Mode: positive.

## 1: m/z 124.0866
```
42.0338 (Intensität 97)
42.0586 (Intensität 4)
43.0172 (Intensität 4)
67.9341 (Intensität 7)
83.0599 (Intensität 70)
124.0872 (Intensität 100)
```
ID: Composition C6H10N3+; not identified further. RT = 7.7 min.
Peak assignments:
  124.0872 C6H10N3+ precursor
  83.0599 C4H7N2+ (C2H3N lost)
  42.0338 C2H4N+ (C4H6N2 lost)

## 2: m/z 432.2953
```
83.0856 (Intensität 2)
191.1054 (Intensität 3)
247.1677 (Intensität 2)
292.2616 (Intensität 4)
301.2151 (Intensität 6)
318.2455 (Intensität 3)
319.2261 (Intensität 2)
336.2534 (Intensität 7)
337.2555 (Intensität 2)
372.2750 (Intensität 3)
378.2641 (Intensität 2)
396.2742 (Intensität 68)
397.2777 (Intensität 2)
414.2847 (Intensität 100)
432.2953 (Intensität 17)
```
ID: Ion C22H42NO7+, likely [M+H]+ of C22H41NO7; structure open. RT = 7.9 min.
Structure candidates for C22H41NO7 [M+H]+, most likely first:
  4-acetyloxy-2-amino-3,5,14-trihydroxyicos-6-enoic acid, CCCCCCC(O)CCCCCCC=CC(O)C(OC(C)=O)C(O)C(N)C(=O)O (6%)
  Sphingofungin C, CCCCCCC(O)CCCCCCC=CC(OC(C)=O)C(O)C(O)C(N)C(=O)O (4%)
  none of these (90%)
Peak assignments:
  432.2953 C22H42NO7+ precursor
  414.2847 C22H40NO6+ (H2O lost)
  396.2742 C22H38NO5+ (2 H2O lost)
  336.2534 C20H34NO3+ (C2H8O4 lost)
  301.2151 C20H29O2+ (C2H13NO5 lost)

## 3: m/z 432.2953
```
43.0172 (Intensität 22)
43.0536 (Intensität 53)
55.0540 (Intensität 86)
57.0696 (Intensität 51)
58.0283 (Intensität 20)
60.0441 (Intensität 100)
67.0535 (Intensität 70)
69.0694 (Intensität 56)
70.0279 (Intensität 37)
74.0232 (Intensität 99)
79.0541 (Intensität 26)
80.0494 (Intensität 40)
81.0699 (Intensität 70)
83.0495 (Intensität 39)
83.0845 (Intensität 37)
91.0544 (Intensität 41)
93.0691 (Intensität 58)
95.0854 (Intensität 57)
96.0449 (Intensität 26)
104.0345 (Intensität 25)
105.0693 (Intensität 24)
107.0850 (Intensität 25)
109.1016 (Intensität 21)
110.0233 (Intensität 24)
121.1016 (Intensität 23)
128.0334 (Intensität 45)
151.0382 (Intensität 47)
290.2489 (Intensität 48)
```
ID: Ion C22H42NO7+, likely [M+H]+ of C22H41NO7; structure open. RT = 7.8 min.
Structure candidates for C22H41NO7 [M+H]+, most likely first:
  Sphingofungin C, CCCCCCC(O)CCCCCCC=CC(OC(C)=O)C(O)C(O)C(N)C(=O)O (19%)
  4-acetyloxy-2-amino-3,5,14-trihydroxyicos-6-enoic acid, CCCCCCC(O)CCCCCCC=CC(O)C(OC(C)=O)C(O)C(N)C(=O)O (6%)
  none of these (75%)
Peak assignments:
  151.0382 C8H7O3+
  128.0334 C5H6NO3+
  121.1016 C9H13+
  110.0233 C5H4NO2+
  109.1016 C8H13+
  107.0850 C8H11+
  105.0693 C8H9+
  104.0345 C3H6NO3+
  96.0449 C5H6NO+
  95.0854 C7H11+
  93.0691 C7H9+
  91.0544 C7H7+
  83.0845 C6H11+
  83.0495 C5H7O+
  81.0699 C6H9+
  80.0494 C5H6N+
  79.0541 C6H7+
  74.0232 C2H4NO2+
  70.0279 C3H4NO+
  69.0694 C5H9+
  67.0535 C5H7+
  60.0441 C2H6NO+
  58.0283 C2H4NO+
  57.0696 C4H9+
  55.0540 C4H7+
  43.0536 C3H7+
  43.0172 C2H3O+

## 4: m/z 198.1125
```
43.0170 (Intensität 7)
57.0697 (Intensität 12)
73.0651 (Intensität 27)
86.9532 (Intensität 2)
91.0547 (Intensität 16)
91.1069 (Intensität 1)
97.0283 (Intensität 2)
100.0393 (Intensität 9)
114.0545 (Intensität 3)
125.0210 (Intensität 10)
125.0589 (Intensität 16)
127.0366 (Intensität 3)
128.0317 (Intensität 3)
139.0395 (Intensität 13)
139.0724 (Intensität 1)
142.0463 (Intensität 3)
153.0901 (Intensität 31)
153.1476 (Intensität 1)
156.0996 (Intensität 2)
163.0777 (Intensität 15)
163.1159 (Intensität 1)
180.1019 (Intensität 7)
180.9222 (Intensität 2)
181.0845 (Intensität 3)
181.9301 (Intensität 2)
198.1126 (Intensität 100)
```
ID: Composition C10H16NO3+; not identified further. RT = 7.7 min.
Peak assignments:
  198.1126 C10H16NO3+ precursor
  181.0845 C10H13O3+ (NH3 lost)
  180.1019 C10H14NO2+ (H2O lost)
  153.0901 C9H13O2+ (CH3NO lost)
  139.0395 C7H7O3+ (C3H9N lost)
  125.0589 C7H9O2+ (C3H7NO lost)
  114.0545 C5H8NO2+ (C5H8O lost)
  100.0393 C4H6NO2+ (C6H10O lost)
  97.0283 C5H5O2+ (C5H11NO lost)
  91.0547 C7H7+ (C3H9NO3 lost)
  73.0651 C4H9O+ (C6H7NO2 lost)
  57.0697 C4H9+ (C6H7NO3 lost)
  43.0170 C2H3O+ (C8H13NO2 lost)

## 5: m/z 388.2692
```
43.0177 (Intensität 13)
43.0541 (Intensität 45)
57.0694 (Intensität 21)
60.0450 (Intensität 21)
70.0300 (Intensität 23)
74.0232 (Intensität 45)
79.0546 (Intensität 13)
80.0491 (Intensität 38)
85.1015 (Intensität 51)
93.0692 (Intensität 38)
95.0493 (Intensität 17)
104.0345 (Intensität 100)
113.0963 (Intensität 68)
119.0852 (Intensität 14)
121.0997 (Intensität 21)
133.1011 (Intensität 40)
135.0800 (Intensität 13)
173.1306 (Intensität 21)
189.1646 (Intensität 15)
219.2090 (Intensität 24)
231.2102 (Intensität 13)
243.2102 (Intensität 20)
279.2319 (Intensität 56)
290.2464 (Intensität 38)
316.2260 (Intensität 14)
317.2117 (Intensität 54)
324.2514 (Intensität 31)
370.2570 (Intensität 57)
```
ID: Ion C20H38NO6+, likely [M+H]+ of C20H37NO6; structure open. RT = 7.7 min.
Structure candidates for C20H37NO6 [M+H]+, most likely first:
  CCCCCCC(=O)CCCCCCC=CC(O)C(O)C(O)C(N)C(=O)O (in silico) (19%)
  none of these (81%)
Peak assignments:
  370.2570 C20H36NO5+ (H2O lost)
  324.2514 C19H34NO3+ (CH2O2 + H2O lost)
  317.2117 C20H29O3+ (H9NO3 lost)
  316.2260 C20H30NO2+ (H8O4 lost)
  290.2464 C19H32NO+ (CH6O5 lost)
  279.2319 C18H31O2+ (C2H7NO4 lost)
  243.2102 C18H27+ (C2H11NO6 lost)
  231.2102 C17H27+ (C3H11NO6 lost)
  219.2090 C16H27+ (C4H11NO6 lost)
  135.0800 C9H11O+
  133.1011 C10H13+
  119.0852 C9H11+
  113.0963 C7H13O+
  104.0345 C3H6NO3+
  95.0493 C6H7O+
  93.0692 C7H9+
  85.1015 C6H13+
  80.0491 C5H6N+
  79.0546 C6H7+
  74.0232 C2H4NO2+
  60.0450 C2H6NO+
  57.0694 C4H9+
  43.0541 C3H7+
  43.0177 C2H3O+

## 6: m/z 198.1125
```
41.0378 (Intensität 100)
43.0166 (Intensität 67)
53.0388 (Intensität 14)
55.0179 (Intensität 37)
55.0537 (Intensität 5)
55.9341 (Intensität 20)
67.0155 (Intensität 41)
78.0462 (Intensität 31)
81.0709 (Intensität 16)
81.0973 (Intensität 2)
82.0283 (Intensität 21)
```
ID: Composition C10H16NO3+; not identified further. RT = 7.7 min.
Peak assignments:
  82.0283 C4H4NO+ (C6H12O2 lost)
  78.0462 C6H6+•
  55.0537 C4H7+ (C6H9NO3 lost)
  55.0179 C3H3O+ (C7H13NO2 lost)
  53.0388 C4H5+ (C6H11NO3 lost)
  41.0378 C3H5+ (C7H11NO3 lost)

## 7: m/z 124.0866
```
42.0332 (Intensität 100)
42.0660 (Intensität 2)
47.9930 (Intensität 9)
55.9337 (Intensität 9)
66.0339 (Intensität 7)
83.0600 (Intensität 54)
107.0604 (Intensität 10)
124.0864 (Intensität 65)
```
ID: Composition C6H10N3+; not identified further. RT = 7.7 min.
Peak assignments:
  124.0864 C6H10N3+ precursor
  107.0604 C6H7N2+ (NH3 lost)
  83.0600 C4H7N2+ (C2H3N lost)
  66.0339 C4H4N+ (C2H6N2 lost)
  42.0332 C2H4N+ (C4H6N2 lost)

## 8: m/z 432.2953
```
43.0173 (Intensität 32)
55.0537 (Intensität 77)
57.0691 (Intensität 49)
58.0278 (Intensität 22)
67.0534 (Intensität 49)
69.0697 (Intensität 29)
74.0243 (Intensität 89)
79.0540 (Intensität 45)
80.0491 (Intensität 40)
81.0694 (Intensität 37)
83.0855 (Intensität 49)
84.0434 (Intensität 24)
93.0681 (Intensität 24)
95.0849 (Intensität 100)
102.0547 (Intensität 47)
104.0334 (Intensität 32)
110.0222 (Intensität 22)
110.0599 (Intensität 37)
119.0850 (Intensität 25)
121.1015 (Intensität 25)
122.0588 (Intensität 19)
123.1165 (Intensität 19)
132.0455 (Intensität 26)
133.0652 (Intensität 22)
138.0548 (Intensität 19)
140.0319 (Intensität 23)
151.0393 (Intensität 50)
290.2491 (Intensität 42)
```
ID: Ion C22H42NO7+, likely [M+H]+ of C22H41NO7; structure open. RT = 7.9 min.
Structure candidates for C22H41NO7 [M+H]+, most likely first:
  Sphingofungin C, CCCCCCC(O)CCCCCCC=CC(OC(C)=O)C(O)C(O)C(N)C(=O)O (36%)
  4-acetyloxy-2-amino-3,5,14-trihydroxyicos-6-enoic acid, CCCCCCC(O)CCCCCCC=CC(O)C(OC(C)=O)C(O)C(N)C(=O)O (20%)
  none of these (44%)
Peak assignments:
  151.0393 C8H7O3+
  138.0548 C7H8NO2+
  133.0652 C9H9O+
  123.1165 C9H15+
  122.0588 C7H8NO+
  121.1015 C9H13+
  119.0850 C9H11+
  110.0599 C6H8NO+
  104.0334 C3H6NO3+
  102.0547 C4H8NO2+
  95.0849 C7H11+
  84.0434 C4H6NO+
  83.0855 C6H11+
  81.0694 C6H9+
  80.0491 C5H6N+
  79.0540 C6H7+
  74.0243 C2H4NO2+
  69.0697 C5H9+
  67.0534 C5H7+
  58.0278 C2H4NO+
  57.0691 C4H9+
  55.0537 C4H7+
  43.0173 C2H3O+

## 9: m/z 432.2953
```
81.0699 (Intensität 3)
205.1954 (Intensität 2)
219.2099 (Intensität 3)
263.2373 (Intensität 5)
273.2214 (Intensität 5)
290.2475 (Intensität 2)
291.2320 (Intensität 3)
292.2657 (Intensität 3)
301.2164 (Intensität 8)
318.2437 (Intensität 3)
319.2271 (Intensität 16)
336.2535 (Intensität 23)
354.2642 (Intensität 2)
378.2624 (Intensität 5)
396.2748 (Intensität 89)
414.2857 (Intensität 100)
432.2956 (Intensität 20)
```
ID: Ion C22H42NO7+, likely [M+H]+ of C22H41NO7; structure open. RT = 7.8 min.
Structure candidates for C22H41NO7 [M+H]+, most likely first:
  4-acetyloxy-2-amino-3,5,14-trihydroxyicos-6-enoic acid, CCCCCCC(O)CCCCCCC=CC(O)C(OC(C)=O)C(O)C(N)C(=O)O (6%)
  Sphingofungin C, CCCCCCC(O)CCCCCCC=CC(OC(C)=O)C(O)C(O)C(N)C(=O)O (4%)
  none of these (90%)
Peak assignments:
  432.2956 C22H42NO7+ precursor
  414.2857 C22H40NO6+ (H2O lost)
  396.2748 C22H38NO5+ (2 H2O lost)
  378.2624 C22H36NO4+ (3 H2O lost)
  336.2535 C20H34NO3+ (C2H8O4 lost)
  319.2271 C20H31O3+ (C2H11NO4 lost)
  301.2164 C20H29O2+ (C2H13NO5 lost)
  273.2214 C19H29O+ (C3H13NO6 lost)
  263.2373 C18H31O+ (C4H11NO6 lost)

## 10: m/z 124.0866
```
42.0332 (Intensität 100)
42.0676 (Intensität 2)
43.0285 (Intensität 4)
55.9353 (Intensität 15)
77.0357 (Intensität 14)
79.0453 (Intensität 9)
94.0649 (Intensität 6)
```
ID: Composition C6H10N3+; not identified further. RT = 7.7 min.
Peak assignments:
  42.0332 C2H4N+ (C4H6N2 lost)

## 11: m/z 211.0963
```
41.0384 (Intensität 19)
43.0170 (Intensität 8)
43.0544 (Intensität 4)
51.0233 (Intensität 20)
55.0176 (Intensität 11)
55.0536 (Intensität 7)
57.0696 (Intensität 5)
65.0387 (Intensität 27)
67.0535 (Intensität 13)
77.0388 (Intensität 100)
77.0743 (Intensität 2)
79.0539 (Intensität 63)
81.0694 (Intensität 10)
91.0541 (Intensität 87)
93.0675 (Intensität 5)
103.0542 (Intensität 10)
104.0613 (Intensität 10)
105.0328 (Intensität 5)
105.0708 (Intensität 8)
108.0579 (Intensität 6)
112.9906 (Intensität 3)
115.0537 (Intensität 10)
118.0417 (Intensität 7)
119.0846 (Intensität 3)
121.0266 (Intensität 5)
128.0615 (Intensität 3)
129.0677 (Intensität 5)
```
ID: Ion C11H15O4+, likely [M+H]+ of C11H14O4; structure open. RT = 7.5 min.
Peak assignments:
  115.0537 C9H7+ (C2H8O4 lost)
  105.0328 C7H5O+ (C4H10O3 lost)
  103.0542 C8H7+ (C3H8O4 lost)
  91.0541 C7H7+ (C4H8O4 lost)
  81.0694 C6H9+ (C5H6O4 lost)
  79.0539 C6H7+ (C5H8O4 lost)
  77.0388 C6H5+ (C5H10O4 lost)
  67.0535 C5H7+ (C6H8O4 lost)
  65.0387 C5H5+ (C6H10O4 lost)
  57.0696 C4H9+ (C7H6O4 lost)
  55.0536 C4H7+ (C7H8O4 lost)
  55.0176 C3H3O+ (C8H12O3 lost)
  51.0233 C4H3+ (C7H12O4 lost)
  43.0170 C2H3O+ (C9H12O3 lost)
  41.0384 C3H5+ (C8H10O4 lost)

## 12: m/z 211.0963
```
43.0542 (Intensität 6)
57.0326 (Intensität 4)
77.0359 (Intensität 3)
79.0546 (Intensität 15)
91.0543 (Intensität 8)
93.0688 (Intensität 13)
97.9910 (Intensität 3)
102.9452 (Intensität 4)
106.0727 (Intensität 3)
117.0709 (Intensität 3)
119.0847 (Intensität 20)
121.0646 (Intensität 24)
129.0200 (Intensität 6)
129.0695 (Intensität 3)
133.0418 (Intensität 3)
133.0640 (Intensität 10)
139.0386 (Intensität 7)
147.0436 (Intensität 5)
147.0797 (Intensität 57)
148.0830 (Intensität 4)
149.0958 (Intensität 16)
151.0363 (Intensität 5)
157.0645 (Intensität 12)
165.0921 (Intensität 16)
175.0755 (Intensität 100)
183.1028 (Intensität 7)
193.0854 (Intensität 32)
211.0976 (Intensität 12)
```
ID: Ion C11H15O4+, likely [M+H]+ of C11H14O4; structure open. RT = 7.5 min.
Peak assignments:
  211.0976 C11H15O4+ precursor
  193.0854 C11H13O3+ (H2O lost)
  175.0755 C11H11O2+ (2 H2O lost)
  157.0645 C11H9O+ (3 H2O lost)
  149.0958 C10H13O+ (CH2O3 lost)
  147.0797 C10H11O+ (CH2O2 + H2O lost)
  147.0436 C9H7O2+ (C2H8O2 lost)
  139.0386 C7H7O3+ (C4H8O lost)
  133.0640 C9H9O+ (C2H6O3 lost)
  121.0646 C8H9O+ (C3H6O3 lost)
  119.0847 C9H11+ (C2H4O4 lost)
  93.0688 C7H9+ (C4H6O4 lost)
  91.0543 C7H7+ (C4H8O4 lost)
  79.0546 C6H7+ (C5H8O4 lost)
  43.0542 C3H7+ (C8H8O4 lost)

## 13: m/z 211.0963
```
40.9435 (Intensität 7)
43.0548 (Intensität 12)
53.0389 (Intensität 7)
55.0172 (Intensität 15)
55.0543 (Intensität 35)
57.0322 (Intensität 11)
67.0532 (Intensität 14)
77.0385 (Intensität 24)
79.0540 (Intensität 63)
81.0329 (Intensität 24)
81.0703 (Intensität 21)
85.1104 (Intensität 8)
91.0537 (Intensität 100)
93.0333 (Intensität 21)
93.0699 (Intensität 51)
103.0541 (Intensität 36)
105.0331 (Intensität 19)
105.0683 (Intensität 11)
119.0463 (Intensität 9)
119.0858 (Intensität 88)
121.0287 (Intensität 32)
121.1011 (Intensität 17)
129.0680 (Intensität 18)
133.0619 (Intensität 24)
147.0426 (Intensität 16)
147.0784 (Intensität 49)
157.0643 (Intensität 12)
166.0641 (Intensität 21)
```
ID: Ion C11H15O4+, likely [M+H]+ of C11H14O4; structure open. RT = 7.6 min.
Peak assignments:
  157.0643 C11H9O+ (3 H2O lost)
  121.1011 C9H13+ (C2H2O4 lost)
  121.0287 C7H5O2+ (C4H10O2 lost)
  119.0858 C9H11+ (C2H4O4 lost)
  105.0331 C7H5O+ (C4H10O3 lost)
  103.0541 C8H7+ (C3H8O4 lost)
  93.0699 C7H9+ (C4H6O4 lost)
  93.0333 C6H5O+ (C5H10O3 lost)
  91.0537 C7H7+ (C4H8O4 lost)
  81.0703 C6H9+ (C5H6O4 lost)
  81.0329 C5H5O+ (C6H10O3 lost)
  79.0540 C6H7+ (C5H8O4 lost)
  77.0385 C6H5+ (C5H10O4 lost)
  67.0532 C5H7+ (C6H8O4 lost)
  55.0543 C4H7+ (C7H8O4 lost)
  55.0172 C3H3O+ (C8H12O3 lost)
  53.0389 C4H5+ (C7H10O4 lost)
  43.0548 C3H7+ (C8H8O4 lost)

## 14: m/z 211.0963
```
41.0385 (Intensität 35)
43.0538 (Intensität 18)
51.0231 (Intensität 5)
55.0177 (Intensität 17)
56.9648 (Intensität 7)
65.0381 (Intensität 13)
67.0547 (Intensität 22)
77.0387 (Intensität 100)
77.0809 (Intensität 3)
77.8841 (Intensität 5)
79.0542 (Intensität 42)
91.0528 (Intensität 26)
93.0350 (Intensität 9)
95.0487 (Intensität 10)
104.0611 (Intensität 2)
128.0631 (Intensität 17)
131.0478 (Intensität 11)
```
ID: Ion C11H15O4+, likely [M+H]+ of C11H14O4; structure open. RT = 7.6 min.
Peak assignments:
  131.0478 C9H7O+ (C2H8O3 lost)
  95.0487 C6H7O+ (C5H8O3 lost)
  79.0542 C6H7+ (C5H8O4 lost)
  77.0387 C6H5+ (C5H10O4 lost)
  67.0547 C5H7+ (C6H8O4 lost)
  65.0381 C5H5+ (C6H10O4 lost)
  55.0177 C3H3O+ (C8H12O3 lost)
  51.0231 C4H3+ (C7H12O4 lost)
  43.0538 C3H7+ (C8H8O4 lost)
  41.0385 C3H5+ (C8H10O4 lost)

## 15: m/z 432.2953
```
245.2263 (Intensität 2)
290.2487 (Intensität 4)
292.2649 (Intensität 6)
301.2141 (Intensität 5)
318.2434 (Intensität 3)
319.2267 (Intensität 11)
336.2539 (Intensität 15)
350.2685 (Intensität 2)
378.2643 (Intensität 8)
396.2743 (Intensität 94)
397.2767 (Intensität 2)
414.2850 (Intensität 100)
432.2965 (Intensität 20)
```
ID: Ion C22H42NO7+, likely [M+H]+ of C22H41NO7; structure open. RT = 7.8 min.
Structure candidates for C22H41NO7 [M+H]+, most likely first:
  4-acetyloxy-2-amino-3,5,14-trihydroxyicos-6-enoic acid, CCCCCCC(O)CCCCCCC=CC(O)C(OC(C)=O)C(O)C(N)C(=O)O (6%)
  Sphingofungin C, CCCCCCC(O)CCCCCCC=CC(OC(C)=O)C(O)C(O)C(N)C(=O)O (4%)
  none of these (90%)
Peak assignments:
  432.2965 C22H42NO7+ precursor
  414.2850 C22H40NO6+ (H2O lost)
  396.2743 C22H38NO5+ (2 H2O lost)
  378.2643 C22H36NO4+ (3 H2O lost)
  336.2539 C20H34NO3+ (C2H8O4 lost)
  319.2267 C20H31O3+ (C2H11NO4 lost)
  301.2141 C20H29O2+ (C2H13NO5 lost)

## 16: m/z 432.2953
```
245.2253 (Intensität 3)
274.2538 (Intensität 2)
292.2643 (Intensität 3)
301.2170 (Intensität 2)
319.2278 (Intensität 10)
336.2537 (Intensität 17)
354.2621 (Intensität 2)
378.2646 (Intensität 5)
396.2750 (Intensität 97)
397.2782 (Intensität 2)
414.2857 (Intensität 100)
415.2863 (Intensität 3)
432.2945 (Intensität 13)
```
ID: Ion C22H42NO7+, likely [M+H]+ of C22H41NO7; structure open. RT = 7.8 min.
Structure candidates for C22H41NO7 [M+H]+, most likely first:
  4-acetyloxy-2-amino-3,5,14-trihydroxyicos-6-enoic acid, CCCCCCC(O)CCCCCCC=CC(O)C(OC(C)=O)C(O)C(N)C(=O)O (6%)
  Sphingofungin C, CCCCCCC(O)CCCCCCC=CC(OC(C)=O)C(O)C(O)C(N)C(=O)O (4%)
  none of these (90%)
Peak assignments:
  432.2945 C22H42NO7+ precursor
  414.2857 C22H40NO6+ (H2O lost)
  396.2750 C22H38NO5+ (2 H2O lost)
  378.2646 C22H36NO4+ (3 H2O lost)
  336.2537 C20H34NO3+ (C2H8O4 lost)

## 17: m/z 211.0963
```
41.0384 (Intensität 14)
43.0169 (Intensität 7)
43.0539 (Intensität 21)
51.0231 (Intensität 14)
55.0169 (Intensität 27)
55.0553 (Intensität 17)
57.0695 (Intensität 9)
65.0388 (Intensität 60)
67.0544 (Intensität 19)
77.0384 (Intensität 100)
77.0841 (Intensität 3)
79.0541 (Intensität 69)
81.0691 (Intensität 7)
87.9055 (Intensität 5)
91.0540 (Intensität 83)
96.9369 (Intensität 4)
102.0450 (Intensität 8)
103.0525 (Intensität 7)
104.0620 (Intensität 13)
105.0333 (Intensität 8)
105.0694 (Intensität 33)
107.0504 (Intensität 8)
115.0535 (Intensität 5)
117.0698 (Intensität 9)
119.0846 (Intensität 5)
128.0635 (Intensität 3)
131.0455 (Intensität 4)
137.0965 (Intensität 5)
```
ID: Ion C11H15O4+, likely [M+H]+ of C11H14O4; structure open. RT = 7.6 min.
Peak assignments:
  137.0965 C9H13O+ (C2H2O3 lost)
  119.0846 C9H11+ (C2H4O4 lost)
  117.0698 C9H9+ (C2H6O4 lost)
  115.0535 C9H7+ (C2H8O4 lost)
  105.0694 C8H9+ (C3H6O4 lost)
  105.0333 C7H5O+ (C4H10O3 lost)
  104.0620 C8H8+•
  91.0540 C7H7+ (C4H8O4 lost)
  81.0691 C6H9+ (C5H6O4 lost)
  79.0541 C6H7+ (C5H8O4 lost)
  77.0384 C6H5+ (C5H10O4 lost)
  67.0544 C5H7+ (C6H8O4 lost)
  65.0388 C5H5+ (C6H10O4 lost)
  57.0695 C4H9+ (C7H6O4 lost)
  55.0169 C3H3O+ (C8H12O3 lost)
  51.0231 C4H3+ (C7H12O4 lost)
  43.0539 C3H7+ (C8H8O4 lost)
  43.0169 C2H3O+ (C9H12O3 lost)
  41.0384 C3H5+ (C8H10O4 lost)

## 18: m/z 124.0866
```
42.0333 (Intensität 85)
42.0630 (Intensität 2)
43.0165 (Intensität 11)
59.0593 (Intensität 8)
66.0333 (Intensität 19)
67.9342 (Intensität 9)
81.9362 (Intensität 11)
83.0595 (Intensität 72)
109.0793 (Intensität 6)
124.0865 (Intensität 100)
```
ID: Composition C6H10N3+; not identified further. RT = 7.8 min.
Peak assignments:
  124.0865 C6H10N3+ precursor
  83.0595 C4H7N2+ (C2H3N lost)
  66.0333 C4H4N+ (C2H6N2 lost)
  59.0593 C2H7N2+ (C4H3N lost)
  42.0333 C2H4N+ (C4H6N2 lost)

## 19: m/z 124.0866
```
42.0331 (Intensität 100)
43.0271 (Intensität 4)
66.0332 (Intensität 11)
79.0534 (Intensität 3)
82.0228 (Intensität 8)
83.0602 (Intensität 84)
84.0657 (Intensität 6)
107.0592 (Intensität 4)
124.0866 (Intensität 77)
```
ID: Composition C6H10N3+; not identified further. RT = 7.7 min.
Peak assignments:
  124.0866 C6H10N3+ precursor
  107.0592 C6H7N2+ (NH3 lost)
  83.0602 C4H7N2+ (C2H3N lost)
  66.0332 C4H4N+ (C2H6N2 lost)
  42.0331 C2H4N+ (C4H6N2 lost)

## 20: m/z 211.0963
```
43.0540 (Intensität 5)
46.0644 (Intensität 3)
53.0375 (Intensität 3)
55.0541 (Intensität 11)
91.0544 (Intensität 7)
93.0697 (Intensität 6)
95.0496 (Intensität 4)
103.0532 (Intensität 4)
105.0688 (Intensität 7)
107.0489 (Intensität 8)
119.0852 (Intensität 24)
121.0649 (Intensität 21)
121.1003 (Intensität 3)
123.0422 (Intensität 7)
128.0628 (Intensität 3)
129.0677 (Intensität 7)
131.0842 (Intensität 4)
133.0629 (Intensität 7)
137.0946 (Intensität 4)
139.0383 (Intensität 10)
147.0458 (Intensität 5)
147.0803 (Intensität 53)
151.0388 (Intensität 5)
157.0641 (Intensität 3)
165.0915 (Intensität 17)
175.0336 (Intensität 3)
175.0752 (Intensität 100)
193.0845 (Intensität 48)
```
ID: Ion C11H15O4+, likely [M+H]+ of C11H14O4; structure open. RT = 7.6 min.
Peak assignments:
  193.0845 C11H13O3+ (H2O lost)
  175.0752 C11H11O2+ (2 H2O lost)
  165.0915 C10H13O2+ (CH2O2 lost)
  151.0388 C8H7O3+ (C3H8O lost)
  147.0803 C10H11O+ (CH2O2 + H2O lost)
  139.0383 C7H7O3+ (C4H8O lost)
  131.0842 C10H11+ (CH4O4 lost)
  121.0649 C8H9O+ (C3H6O3 lost)
  119.0852 C9H11+ (C2H4O4 lost)
  107.0489 C7H7O+ (C4H8O3 lost)
  105.0688 C8H9+ (C3H6O4 lost)
  95.0496 C6H7O+ (C5H8O3 lost)
  93.0697 C7H9+ (C4H6O4 lost)
  91.0544 C7H7+ (C4H8O4 lost)
  55.0541 C4H7+ (C7H8O4 lost)
  43.0540 C3H7+ (C8H8O4 lost)

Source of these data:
Sample origin: Aspergillus section Flavi
MS platform: Agilent Quadrupole Time-of-Flight LC/MS
Study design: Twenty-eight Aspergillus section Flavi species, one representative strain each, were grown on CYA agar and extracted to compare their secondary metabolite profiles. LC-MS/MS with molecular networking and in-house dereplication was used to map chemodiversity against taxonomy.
Material: agar culture plugs
Time: 7 days
Extract: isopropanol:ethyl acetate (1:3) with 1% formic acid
Medium: Czapek yeast agar (CYA)
Study: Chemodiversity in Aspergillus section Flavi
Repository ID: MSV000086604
